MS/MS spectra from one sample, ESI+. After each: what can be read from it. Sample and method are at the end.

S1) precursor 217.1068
Mz: 155.0700; abundance: 100; label: C8H11O3+ loss of C2H6O2
Mz: 173.0806; abundance: 85; label: C8H13O4+ loss of C2H4O
Mz: 217.1057; abundance: 62; label: C10H17O5+ (precursor)
Mz: 111.0439; abundance: 53; label: C6H7O2+
Mz: 83.0490; abundance: 23; label: C5H7O+
Mz: 69.0699; abundance: 13; label: C5H9+
Mz: 101.0594; abundance: 9; label: C5H9O2+
Mz: 199.0950; abundance: 8; label: C10H15O4+ loss of H2O
Mz: 111.1163; abundance: 7; label: C8H15+
Mz: 199.1113; abundance: 6
Mz: 156.0731; abundance: 6
Mz: 89.0591; abundance: 5; label: C4H9O2+
Mz: 55.0542; abundance: 4; label: C4H7+
Mz: 174.0846; abundance: 3
Best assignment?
Ion formula C10H17O5+; adduct and structure open. Retention 7.5 min.

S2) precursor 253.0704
Mz: 235.0595; abundance: 100; label: C12H11O5+ loss of H2O
Mz: 253.0700; abundance: 62; label: C12H13O6+ (precursor)
Mz: 147.0434; abundance: 45; label: C9H7O2+
Mz: 236.0631; abundance: 6
Mz: 179.0704; abundance: 5; label: C10H11O3+ loss of C2H2O3
Mz: 225.0128; abundance: 4
Mz: 207.0653; abundance: 3
Mz: 161.0595; abundance: 3
Mz: 121.0601; abundance: 3
Mz: 191.0335; abundance: 3
Mz: 179.0341; abundance: 3
Mz: 103.1166; abundance: 3
Mz: 57.9849; abundance: 3
Mz: 140.8145; abundance: 3
Identity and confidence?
Ion formula probably C12H13O6+. This ion alone may not settle the call. Retention 7.5 min.

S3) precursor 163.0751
Mz: 105.0335; abundance: 100; label: C7H5O+ loss of C3H6O
Mz: 163.0752; abundance: 87; label: C10H11O2+ (precursor)
Mz: 145.0648; abundance: 50; label: C10H9O+ loss of H2O
Mz: 89.0597; abundance: 47
Mz: 57.0702; abundance: 35
Mz: 121.0648; abundance: 31; label: C8H9O+ loss of C2H2O
Mz: 131.0491; abundance: 24; label: C9H7O+ loss of CH4O
Mz: 84.9596; abundance: 21
Mz: 55.0544; abundance: 21; label: C4H7+
Mz: 117.0700; abundance: 8; label: C9H9+ loss of CH2O2
Mz: 135.0438; abundance: 7; label: C8H7O2+ loss of C2H4
Mz: 83.0854; abundance: 7
Mz: 73.0648; abundance: 6
Mz: 75.0259; abundance: 4
Identity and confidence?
Ion formula C10H11O2+; adduct and structure open. Retention 7.5 min.

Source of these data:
The study covers: Bacteria, Fungi
MS platform: Q Exactive Plus
Preparation in this study: Wood shavings (20 mg) extracted in 50/50 methanol/water overnight; swabs extracted in ethanol; dried and reconstituted in 5% acetonitrile/water with 0.1% formic acid; reverse phase LC-MS/MS on Q Exactive Plus.
Study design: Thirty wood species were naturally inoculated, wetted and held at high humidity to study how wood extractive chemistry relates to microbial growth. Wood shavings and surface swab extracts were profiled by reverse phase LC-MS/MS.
Extract: 50% methanol soak
Material: wood shavings extract
Method: reverse phase LC-MS/MS, Q Exactive Plus
Title: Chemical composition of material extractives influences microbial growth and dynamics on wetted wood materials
